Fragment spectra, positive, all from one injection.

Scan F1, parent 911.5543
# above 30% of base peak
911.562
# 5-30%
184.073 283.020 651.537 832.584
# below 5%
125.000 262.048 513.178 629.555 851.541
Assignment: Unassigned. Eluted at 6.3 min.

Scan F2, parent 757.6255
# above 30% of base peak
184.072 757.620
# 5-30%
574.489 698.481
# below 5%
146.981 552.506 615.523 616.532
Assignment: Lipid SM 38:2;O2 (C43H85N2O6P, [M+H]+); chains and positions are not fixed. (p = 0.98). Eluted at 6.7 min.
Fragment ions: m/z 184.072 C5H15NO4P+; m/z 757.620 precursor

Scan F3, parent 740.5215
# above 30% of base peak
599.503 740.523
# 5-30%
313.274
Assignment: Ion formula C41H75NO8P+; adduct and structure open. Likely class: Glycerophospholipids. (p = 1.00). Eluted at 6.4 min.
Fragment ions: m/z 313.274 C19H37O3+; m/z 599.503 C39H67O4+; m/z 740.523 precursor

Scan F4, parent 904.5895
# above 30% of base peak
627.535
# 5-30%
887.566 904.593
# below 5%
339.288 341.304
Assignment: Likely formula C47H83O13P ([M+NH4]+, ion C47H87NO13P+). Likely class: Glycerophospholipids. (p = 1.00). Eluted at 5.8 min.
Fragment ions: m/z 339.288 C21H39O3+; m/z 627.535 C41H71O4+; m/z 887.566 C47H84O13P+ loss of NH3; m/z 904.593 precursor

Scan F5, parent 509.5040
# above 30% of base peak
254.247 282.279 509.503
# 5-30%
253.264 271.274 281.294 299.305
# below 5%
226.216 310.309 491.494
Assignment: Ion formula C32H65N2O2+; adduct and structure open. (p = 0.99). Eluted at 6.5 min.
Fragment ions: m/z 253.264 C16H33N2+; m/z 254.247 C16H32NO+; m/z 271.274 C16H35N2O+; m/z 281.294 C18H37N2+; m/z 282.279 C18H36NO+; m/z 299.305 C18H39N2O+; m/z 310.309 C20H40NO+; m/z 491.494 C32H63N2O+ loss of H2O; m/z 509.503 precursor

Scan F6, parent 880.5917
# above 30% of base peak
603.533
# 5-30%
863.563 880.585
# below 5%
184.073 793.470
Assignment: Fragments are those of a phosphatidylinositol. Mass fits PI 36:2, C45H83O13P, as [M+NH4]+. Only the total of carbons and double bonds is known. Eluted at 5.9 min.
Fragment ions: m/z 603.533 C39H71O4+; m/z 863.563 C45H84O13P+ loss of NH3; m/z 880.585 precursor

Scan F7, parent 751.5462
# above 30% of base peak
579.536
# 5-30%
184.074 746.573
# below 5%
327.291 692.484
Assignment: Likely formula C40H79O10P ([M+H]+, ion C40H80O10P+). Likely class: Glycerophospholipids. (p = 0.99). Eluted at 6.4 min.
Fragment ions: m/z 579.536 C37H71O4+

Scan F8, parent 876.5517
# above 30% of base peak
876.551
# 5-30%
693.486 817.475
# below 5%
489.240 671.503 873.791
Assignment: Likely formula C50H80NO8P ([M+Na]+, ion C50H80NNaO8P+). Likely class: Glycerophospholipids. (p = 0.91). Eluted at 5.8 min.
Fragment ions: m/z 489.240 C27H38O6P+; m/z 817.475 C47H71NaO8P+ loss of C3H9N; m/z 876.551 precursor

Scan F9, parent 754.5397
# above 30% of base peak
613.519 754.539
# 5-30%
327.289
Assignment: Ion formula C42H77NO8P+; adduct and structure open. Likely class: Glycerophospholipids. (p = 0.99). Eluted at 6.7 min.
Fragment ions: m/z 327.289 C20H39O3+; m/z 613.519 C40H69O4+; m/z 754.539 precursor

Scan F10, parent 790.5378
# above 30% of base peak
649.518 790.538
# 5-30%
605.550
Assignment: Lipid: PE 40:7 (C45H76NO8P, [M+H]+). Only the total of carbons and double bonds is known. Eluted at 6.4 min.
Fragment ions: m/z 605.550 C39H73O4+; m/z 649.518 C43H69O4+; m/z 790.538 precursor

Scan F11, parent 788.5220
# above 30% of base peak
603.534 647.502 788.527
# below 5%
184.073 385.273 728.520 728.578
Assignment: Lipid: PE 40:8 (C45H74NO8P, [M+H]+). Only the total of carbons and double bonds is known. Eluted at 6.1 min.
Fragment ions: m/z 603.534 C39H71O4+; m/z 647.502 C43H67O4+; m/z 788.527 precursor

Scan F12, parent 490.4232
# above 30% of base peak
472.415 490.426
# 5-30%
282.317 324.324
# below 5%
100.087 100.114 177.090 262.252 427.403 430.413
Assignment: Ion formula C31H56NO3+; adduct and structure open. (p = 0.98). Eluted at 5.8 min.
Fragment ions: m/z 262.252 C18H32N+; m/z 324.324 C21H42NO+; m/z 472.415 C31H54NO2+ loss of H2O; m/z 490.426 precursor

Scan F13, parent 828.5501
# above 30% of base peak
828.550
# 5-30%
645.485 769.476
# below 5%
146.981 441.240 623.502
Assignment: Likely formula C46H80NO8P ([M+Na]+, ion C46H80NNaO8P+). Likely class: Glycerophospholipids. (p = 0.92). Eluted at 6.1 min.
Fragment ions: m/z 146.981 C2H5NaO4P+; m/z 769.476 C43H71NaO8P+ loss of C3H9N; m/z 828.550 precursor

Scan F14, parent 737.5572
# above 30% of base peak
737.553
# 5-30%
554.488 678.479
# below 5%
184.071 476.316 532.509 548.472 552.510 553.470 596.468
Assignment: Likely formula C40H79N2O6P ([M+Na]+, ion C40H79N2NaO6P+). (p = 0.98). Eluted at 5.8 min.
Fragment ions: m/z 532.509 C35H66NO2+; m/z 678.479 C37H70NNaO6P+ loss of C3H9N; m/z 737.553 precursor

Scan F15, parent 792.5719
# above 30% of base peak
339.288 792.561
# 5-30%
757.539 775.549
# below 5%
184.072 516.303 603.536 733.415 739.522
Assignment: Likely formula C42H79O10P ([M+NH4]+, ion C42H83NO10P+). Likely class: Glycerophospholipids. (p = 0.97). Eluted at 5.7 min.
Fragment ions: m/z 339.288 C21H39O3+; m/z 757.539 C42H78O9P+ loss of H2O + NH3; m/z 775.549 C42H80O10P+ loss of NH3

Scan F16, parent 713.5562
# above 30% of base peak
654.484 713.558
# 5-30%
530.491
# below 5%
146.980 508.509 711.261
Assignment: Likely formula C38H79N2O6P ([M+Na]+, ion C38H79N2NaO6P+). Likely class: Sphingolipids. (p = 0.95). Eluted at 5.8 min.
Fragment ions: m/z 508.509 C33H66NO2+; m/z 654.484 C35H70NNaO6P+ loss of C3H9N; m/z 713.558 precursor

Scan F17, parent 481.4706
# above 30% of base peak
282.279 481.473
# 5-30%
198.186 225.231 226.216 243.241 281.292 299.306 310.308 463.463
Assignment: Likely formula C30H60N2O2 ([M+H]+, ion C30H61N2O2+). (p = 0.94). Eluted at 5.9 min.
Fragment ions: m/z 225.231 C14H29N2+; m/z 226.216 C14H28NO+; m/z 243.241 C14H31N2O+; m/z 282.279 C18H36NO+; m/z 299.306 C18H39N2O+; m/z 310.308 C20H40NO+; m/z 463.463 C30H59N2O+ loss of H2O; m/z 481.473 precursor
Chance of each structure for C30H60N2O2 [M+H]+: CCCCCCCCCCCCCCCC(=O)NCCNC(=O)CCCCCCCCCCC (in silico): 0.18; something else: 0.82

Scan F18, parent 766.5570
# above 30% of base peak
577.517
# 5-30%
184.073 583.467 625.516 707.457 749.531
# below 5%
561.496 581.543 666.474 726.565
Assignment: [M+NH4]+ of PG 34:1, C40H77O10P (rule-based lipid annotation). Only the total of carbons and double bonds is known. Eluted at 5.9 min.
Fragment ions: m/z 577.517 C37H69O4+; m/z 625.516 C34H74O7P+; m/z 749.531 C40H78O10P+ loss of NH3

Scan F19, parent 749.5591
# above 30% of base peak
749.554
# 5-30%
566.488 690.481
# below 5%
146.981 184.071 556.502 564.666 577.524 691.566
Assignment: Likely formula C41H79N2O6P ([M+Na]+, ion C41H79N2NaO6P+). Likely class: Sphingolipids. (p = 0.99). Eluted at 5.8 min.
Fragment ions: m/z 690.481 C38H70NNaO6P+ loss of C3H9N; m/z 749.554 precursor

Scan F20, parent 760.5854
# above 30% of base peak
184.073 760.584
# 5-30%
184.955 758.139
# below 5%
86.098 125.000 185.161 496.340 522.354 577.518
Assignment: [M+H]+ of PC 34:1, C42H82NO8P (rule-based lipid annotation). Eluted at 6.7 min.
Fragment ions: m/z 125.000 C2H6O4P+; m/z 184.073 C5H15NO4P+; m/z 760.584 precursor

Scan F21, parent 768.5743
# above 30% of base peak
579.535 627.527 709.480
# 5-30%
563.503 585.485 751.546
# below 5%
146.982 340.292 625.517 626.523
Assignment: Likely formula C40H79O10P ([M+NH4]+, ion C40H83NO10P+). (p = 0.95). Eluted at 6.4 min.
Fragment ions: m/z 579.535 C37H71O4+; m/z 585.485 C38H65O4+; m/z 751.546 C40H80O10P+ loss of NH3

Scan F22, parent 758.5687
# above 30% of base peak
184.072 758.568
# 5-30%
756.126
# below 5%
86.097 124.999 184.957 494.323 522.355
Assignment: phosphatidylcholine; PC 34:2; C42H80NO8P; [M+H]+. Eluted at 6.4 min.
Fragment ions: m/z 124.999 C2H6O4P+; m/z 184.072 C5H15NO4P+; m/z 758.568 precursor

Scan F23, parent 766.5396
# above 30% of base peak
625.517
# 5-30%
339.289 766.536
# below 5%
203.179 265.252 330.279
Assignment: Lipid: PE 38:5 (C43H76NO8P, [M+H]+). Eluted at 6.5 min.
Fragment ions: m/z 339.289 C21H39O3+; m/z 625.517 C41H69O4+; m/z 766.536 precursor

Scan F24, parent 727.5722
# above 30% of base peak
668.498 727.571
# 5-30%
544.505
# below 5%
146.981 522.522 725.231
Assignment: Likely formula C39H81N2O6P ([M+Na]+, ion C39H81N2NaO6P+). Likely class: Sphingolipids. (p = 0.93). Eluted at 6.2 min.
Fragment ions: m/z 146.981 C2H5NaO4P+; m/z 522.522 C34H68NO2+; m/z 668.498 C36H72NNaO6P+ loss of C3H9N; m/z 727.571 precursor

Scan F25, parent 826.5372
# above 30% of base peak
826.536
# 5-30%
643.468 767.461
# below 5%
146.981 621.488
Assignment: Likely formula C46H78NO8P ([M+Na]+, ion C46H78NNaO8P+). Likely class: Glycerophospholipids. (p = 0.97). Eluted at 5.6 min.
Fragment ions: m/z 146.981 C2H5NaO4P+; m/z 767.461 C43H69NaO8P+ loss of C3H9N; m/z 826.536 precursor

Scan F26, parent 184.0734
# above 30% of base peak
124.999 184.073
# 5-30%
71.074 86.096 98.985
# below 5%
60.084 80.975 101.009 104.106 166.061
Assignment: Ion formula C5H15NO4P+; adduct and structure open. Possibly formed in the source. (p = 1.00). Eluted at 5.9 min.
Fragment ions: m/z 86.096 C5H12N+ loss of H3PO4; m/z 104.106 C5H14NO+ loss of HPO3; m/z 124.999 C2H6O4P+ loss of C3H9N; m/z 166.061 C5H13NO3P+ loss of H2O; m/z 184.073 precursor

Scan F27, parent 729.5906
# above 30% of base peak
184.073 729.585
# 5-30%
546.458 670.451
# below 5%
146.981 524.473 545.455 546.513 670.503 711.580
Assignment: Lipid SM 36:2;O2 (C41H81N2O6P, [M+H]+); chains and positions are not fixed. (p = 1.00). Eluted at 6.1 min.
Fragment ions: m/z 184.073 C5H15NO4P+; m/z 729.585 precursor

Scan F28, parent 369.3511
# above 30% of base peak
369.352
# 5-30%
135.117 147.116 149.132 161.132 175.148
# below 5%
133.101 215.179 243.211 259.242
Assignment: Ion formula C27H45+; adduct and structure open. Likely class: Steroids and steroid derivatives. (p = 1.00). Eluted at 6.1 min.
Fragment ions: m/z 133.101 C10H13+; m/z 135.117 C10H15+; m/z 147.116 C11H15+; m/z 149.132 C11H17+; m/z 161.132 C12H17+; m/z 175.148 C13H19+; m/z 215.179 C16H23+; m/z 243.211 C18H27+; m/z 259.242 C19H31+; m/z 369.352 precursor

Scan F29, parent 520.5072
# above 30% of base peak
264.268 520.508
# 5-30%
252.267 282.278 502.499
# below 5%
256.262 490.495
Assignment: Ion formula C34H66NO2+; adduct and structure open. Likely class: Sphingolipids. (p = 1.00). Eluted at 5.9 min.
Fragment ions: m/z 252.267 C17H34N+; m/z 264.268 C18H34N+; m/z 282.278 C18H36NO+; m/z 490.495 C33H64NO+ loss of CH2O; m/z 502.499 C34H64NO+ loss of H2O; m/z 520.508 precursor

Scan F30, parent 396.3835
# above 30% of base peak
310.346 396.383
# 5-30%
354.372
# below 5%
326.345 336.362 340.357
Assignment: Ion formula C25H50NO2+; adduct and structure open. (p = 0.96). Eluted at 6.4 min.
Fragment ions: m/z 310.346 C21H44N+ loss of C4H6O2; m/z 336.362 C23H46N+ loss of C2H4O2; m/z 354.372 C23H48NO+ loss of C2H2O; m/z 396.383 precursor

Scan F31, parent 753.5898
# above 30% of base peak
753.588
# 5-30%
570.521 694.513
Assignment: Lipid SM 36:1;O2 (C41H83N2O6P, [M+Na]+); chains and positions are not fixed. (p = 0.95). Eluted at 6.6 min.
Fragment ions: m/z 694.513 C38H74NNaO6P+ loss of C3H9N; m/z 753.588 precursor

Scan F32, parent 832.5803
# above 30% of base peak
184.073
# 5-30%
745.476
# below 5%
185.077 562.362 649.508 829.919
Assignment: Likely formula C48H82NO8P ([M+H]+, ion C48H83NO8P+). Likely class: Glycerophospholipids. (p = 0.95). Eluted at 6.0 min.
Fragment ions: m/z 184.073 C5H15NO4P+; m/z 745.476 C43H70O8P+ loss of C5H13N

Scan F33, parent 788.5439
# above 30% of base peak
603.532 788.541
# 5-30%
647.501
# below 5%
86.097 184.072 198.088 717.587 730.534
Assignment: Lipid: PS 36:2 (C42H78NO10P, [M+H]+). Sum composition; the individual chains are not resolved. Eluted at 5.9 min.
Fragment ions: m/z 603.532 C39H71O4+; m/z 647.501 C36H72O7P+; m/z 788.541 precursor

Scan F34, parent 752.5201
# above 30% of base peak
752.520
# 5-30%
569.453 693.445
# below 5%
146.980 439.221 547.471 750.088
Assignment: Likely formula C40H76NO8P ([M+Na]+, ion C40H76NNaO8P+). (p = 0.98). Eluted at 5.6 min.
Fragment ions: m/z 146.980 C2H5NaO4P+; m/z 693.445 C37H67NaO8P+ loss of C3H9N; m/z 752.520 precursor

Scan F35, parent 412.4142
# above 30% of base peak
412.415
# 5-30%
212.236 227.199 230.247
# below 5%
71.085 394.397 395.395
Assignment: Likely formula C26H53NO2 ([M+H]+, ion C26H54NO2+). (p = 1.00). Eluted at 5.8 min.
Fragment ions: m/z 212.236 C14H30N+; m/z 227.199 C14H27O2+; m/z 230.247 C14H32NO+; m/z 412.415 precursor
Chance of each structure for C26H53NO2 [M+H]+: CCCCCCCCCCCCNCCOC(=O)CCCCCCCCCCC (in silico): 0.14; something else: 0.86

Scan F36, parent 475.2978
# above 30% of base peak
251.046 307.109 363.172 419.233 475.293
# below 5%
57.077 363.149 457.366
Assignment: Likely formula C28H43O4P ([M+H]+, ion C28H44O4P+). Likely class: Organic phosphoric acids and derivatives. (p = 0.99). Eluted at 5.7 min.
Fragment ions: m/z 251.046 C12H12O4P+; m/z 307.109 C16H20O4P+; m/z 363.172 C20H28O4P+; m/z 419.233 C24H36O4P+ loss of C4H8; m/z 475.293 precursor
Chance of each structure for C28H43O4P [M+H]+: bis(2,4-ditert-butylphenyl) hydrogen phosphate, CC(C)(C)c1ccc(OP(=O)(O)Oc2ccc(C(C)(C)C)cc2C(C)(C)C)c(C(C)(C)C)c1: 0.36; something else: 0.64

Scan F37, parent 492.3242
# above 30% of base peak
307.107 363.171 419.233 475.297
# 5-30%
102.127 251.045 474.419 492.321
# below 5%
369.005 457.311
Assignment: Likely formula C28H43O4P ([M+NH4]+, ion C28H47NO4P+). Likely class: Organic phosphoric acids and derivatives. (p = 0.94). Eluted at 5.7 min.
Fragment ions: m/z 251.045 C12H12O4P+; m/z 307.107 C16H20O4P+; m/z 363.171 C20H28O4P+; m/z 419.233 C24H36O4P+ loss of C4H11N; m/z 475.297 C28H44O4P+ loss of NH3; m/z 492.321 precursor
Chance of each structure for C28H43O4P [M+NH4]+: bis(2,4-ditert-butylphenyl) hydrogen phosphate, CC(C)(C)c1ccc(OP(=O)(O)Oc2ccc(C(C)(C)C)cc2C(C)(C)C)c(C(C)(C)C)c1: 0.43; something else: 0.57

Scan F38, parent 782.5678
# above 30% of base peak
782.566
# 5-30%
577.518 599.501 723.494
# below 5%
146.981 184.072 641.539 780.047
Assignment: Lipid PC 34:1 (C42H82NO8P, [M+Na]+); chains and positions are not fixed. (p = 0.94). Eluted at 6.8 min.
Fragment ions: m/z 146.981 C2H5NaO4P+; m/z 723.494 C39H73NaO8P+ loss of C3H9N; m/z 782.566 precursor

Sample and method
Organism: Homo sapiens
Sample metadata: treatment: oleic acid; dose: 200 uM; medium: delipidated serum DMEM; material: cells; strain: Huh7 Lok cell line; genotype: non-target control; method: QTOF positive mode; time: 24 h
Dataset: Metabolomics Workbench ST000685 - GNPS - Lipidomics analysis for human liver cell lines
